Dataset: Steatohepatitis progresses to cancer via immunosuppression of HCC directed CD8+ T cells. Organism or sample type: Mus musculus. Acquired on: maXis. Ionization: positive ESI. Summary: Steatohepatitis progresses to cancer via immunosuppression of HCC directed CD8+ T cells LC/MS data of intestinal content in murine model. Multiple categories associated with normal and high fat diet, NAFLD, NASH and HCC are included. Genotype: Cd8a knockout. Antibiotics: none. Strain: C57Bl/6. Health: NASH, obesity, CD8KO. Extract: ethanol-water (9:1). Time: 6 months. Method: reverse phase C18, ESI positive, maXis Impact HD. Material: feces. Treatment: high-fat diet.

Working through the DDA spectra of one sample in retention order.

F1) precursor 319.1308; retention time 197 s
mz:86.0964; relInt:18; label:C5H12N+
mz:120.0838; relInt:10
mz:162.0520; relInt:6
mz:182.0982; relInt:6; label:C13H12N+
mz:199.1235; relInt:8; label:C13H15N2+
mz:212.0986; relInt:7
mz:214.0945; relInt:6
mz:226.0786; relInt:8
mz:227.1180; relInt:19; label:C14H15N2O+ (C2H4O4 lost)
mz:228.1030; relInt:12; label:C14H14NO2+ (C2H5NO3 lost)
mz:240.0910; relInt:6
mz:255.1139; relInt:57; label:C15H15N2O2+ (CH2O2 + H2O lost)
mz:256.0986; relInt:33; label:C15H14NO3+ (CH5NO2 lost)
mz:283.1106; relInt:24
mz:284.1005; relInt:9
mz:299.1351; relInt:7
mz:300.1950; relInt:10
mz:301.1199; relInt:100; label:C16H17N2O4+ (H2O lost)
mz:302.1059; relInt:84
mz:303.1049; relInt:15
mz:317.1905; relInt:7
mz:317.2128; relInt:7
Interpretation: The ion is C16H19N2O5+. (p = 0.99).
Candidates for C16H18N2O5 [M+H]+, with the chance of each: C=CC1=C(C)C(=O)NC1(O)C=C1NC(=O)C(CCC(=O)O)=C1C (0.18) | C=CC1=C(C)C(O)(C=C2NC(=O)C(CCC(=O)O)=C2C)NC1=O (0.07) | C=CC1=C(C)C(=O)NC1=CC1(O)NC(=O)C(CCC(=O)O)=C1C (0.06) | C=CC1=C(C)C(=CC2(O)NC(=O)C(CCC(=O)O)=C2C)NC1=O (0.04) | other (0.65)

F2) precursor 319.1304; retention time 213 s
mz:120.0830; relInt:5
mz:136.0732; relInt:5
mz:138.0566; relInt:6
mz:148.0773; relInt:5
mz:166.0835; relInt:6
mz:188.0725; relInt:31
mz:200.1078; relInt:7; label:C13H14NO+
mz:210.0927; relInt:5; label:C14H12NO+
mz:214.0870; relInt:26; label:C13H12NO2+
mz:228.1047; relInt:17
mz:255.1161; relInt:5
mz:256.0987; relInt:49; label:C15H14NO3+ (CH5NO2 lost)
mz:257.1035; relInt:8
mz:274.1112; relInt:15
mz:275.1114; relInt:5
mz:284.0925; relInt:24; label:C16H14NO4+ (H2O + NH3 lost)
mz:285.0916; relInt:5
mz:299.1434; relInt:8
mz:299.2063; relInt:6
mz:302.1043; relInt:100; label:C16H16NO5+ (NH3 lost)
mz:303.1058; relInt:16
mz:319.1309; relInt:74; label:precursor
Interpretation: The ion is C16H19N2O5+. (p = 0.98)

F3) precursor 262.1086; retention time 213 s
mz:91.0542; relInt:7; label:C7H7+
mz:130.0673; relInt:3
mz:170.0976; relInt:3
mz:172.0801; relInt:4
mz:174.0923; relInt:5; label:C11H12NO+ (C3H4O3 lost)
mz:198.0889; relInt:4
mz:216.1032; relInt:100; label:C13H14NO2+ (CH2O2 lost)
mz:217.1083; relInt:19
mz:262.1095; relInt:22; label:precursor
Interpretation: Ion C14H16NO4+, likely [M+H]+ of C14H15NO4; structure open. (p = 0.94)

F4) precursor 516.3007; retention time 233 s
mz:84.0432; relInt:25
mz:84.0805; relInt:27; label:C5H10N+
mz:86.0962; relInt:83; label:C5H12N+
mz:120.0813; relInt:24; label:C8H10N+
mz:126.0228; relInt:41; label:C2H8NO3S+
mz:129.1030; relInt:17
mz:130.0518; relInt:43
mz:136.0740; relInt:15
mz:159.0921; relInt:17
mz:173.1312; relInt:38
mz:201.1244; relInt:34
mz:215.1422; relInt:19; label:C15H19O+
mz:337.2559; relInt:42
mz:356.2502; relInt:16
mz:462.2689; relInt:100; label:C26H40NO4S+ (3 H2O lost)
mz:463.2722; relInt:19
mz:480.2789; relInt:95; label:C26H42NO5S+ (2 H2O lost)
mz:481.2885; relInt:25; label:C26H43NO5S+•
mz:482.2896; relInt:18
mz:498.2872; relInt:25; label:C26H44NO6S+ (H2O lost)
mz:513.2736; relInt:19
mz:513.3043; relInt:18
Interpretation: Ion C26H46NO7S+, likely [M+H]+ of C26H45NO7S; structure open. (p = 0.97).
Candidates for C26H45NO7S [M+H]+, with the chance of each: CC(CCC(=O)NCCS(=O)(=O)O)C1CCC2C3(O)CCC4CC(O)CCC4(C)C3CC(O)C12C (0.08) | taurohyocholic acid, CC(CCC(=O)NCCS(=O)(=O)O)C1CCC2C3C(O)C(O)C4CC(O)CCC4(C)C3CCC12C (0.06) | Taurocholic acid, CC(CCC(=O)NCCS(=O)(=O)O)C1CCC2C3C(O)CC4CC(O)CCC4(C)C3CC(O)C12C (0.04) | other (0.82)

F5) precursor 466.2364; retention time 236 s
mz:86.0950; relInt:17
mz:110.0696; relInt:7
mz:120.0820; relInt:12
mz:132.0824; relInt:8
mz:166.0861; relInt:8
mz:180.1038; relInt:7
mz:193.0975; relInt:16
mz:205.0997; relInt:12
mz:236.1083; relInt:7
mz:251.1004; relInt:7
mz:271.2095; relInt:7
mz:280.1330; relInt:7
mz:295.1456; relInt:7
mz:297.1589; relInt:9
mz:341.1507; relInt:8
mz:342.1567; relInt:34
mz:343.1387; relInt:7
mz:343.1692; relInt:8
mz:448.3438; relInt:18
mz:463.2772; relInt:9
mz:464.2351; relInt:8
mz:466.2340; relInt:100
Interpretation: Not annotated.

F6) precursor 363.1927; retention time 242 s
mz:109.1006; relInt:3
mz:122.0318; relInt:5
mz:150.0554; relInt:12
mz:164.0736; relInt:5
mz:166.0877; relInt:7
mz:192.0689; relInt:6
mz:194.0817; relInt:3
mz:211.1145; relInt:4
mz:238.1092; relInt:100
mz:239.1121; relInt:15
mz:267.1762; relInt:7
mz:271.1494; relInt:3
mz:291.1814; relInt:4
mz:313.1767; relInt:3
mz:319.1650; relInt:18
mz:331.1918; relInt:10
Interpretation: No annotation.

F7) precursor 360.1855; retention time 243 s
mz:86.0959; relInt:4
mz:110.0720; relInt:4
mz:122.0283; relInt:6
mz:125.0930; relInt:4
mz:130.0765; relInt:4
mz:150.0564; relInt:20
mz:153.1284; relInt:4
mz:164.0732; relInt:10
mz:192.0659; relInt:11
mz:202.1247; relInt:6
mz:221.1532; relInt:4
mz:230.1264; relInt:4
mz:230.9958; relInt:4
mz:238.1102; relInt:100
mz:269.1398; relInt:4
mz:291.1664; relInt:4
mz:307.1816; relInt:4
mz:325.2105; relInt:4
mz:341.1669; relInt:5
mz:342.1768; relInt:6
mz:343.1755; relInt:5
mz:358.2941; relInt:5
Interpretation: Unknown.

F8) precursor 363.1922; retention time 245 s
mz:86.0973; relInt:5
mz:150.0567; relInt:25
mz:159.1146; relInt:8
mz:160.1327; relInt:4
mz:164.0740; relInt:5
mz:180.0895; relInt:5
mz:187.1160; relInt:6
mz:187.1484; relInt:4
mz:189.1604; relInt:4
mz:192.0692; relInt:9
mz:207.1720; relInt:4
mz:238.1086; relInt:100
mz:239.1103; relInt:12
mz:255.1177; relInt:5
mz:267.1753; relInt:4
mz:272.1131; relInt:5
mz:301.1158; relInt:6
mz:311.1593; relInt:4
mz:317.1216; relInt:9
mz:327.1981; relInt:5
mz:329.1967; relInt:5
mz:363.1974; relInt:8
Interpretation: Unassigned.
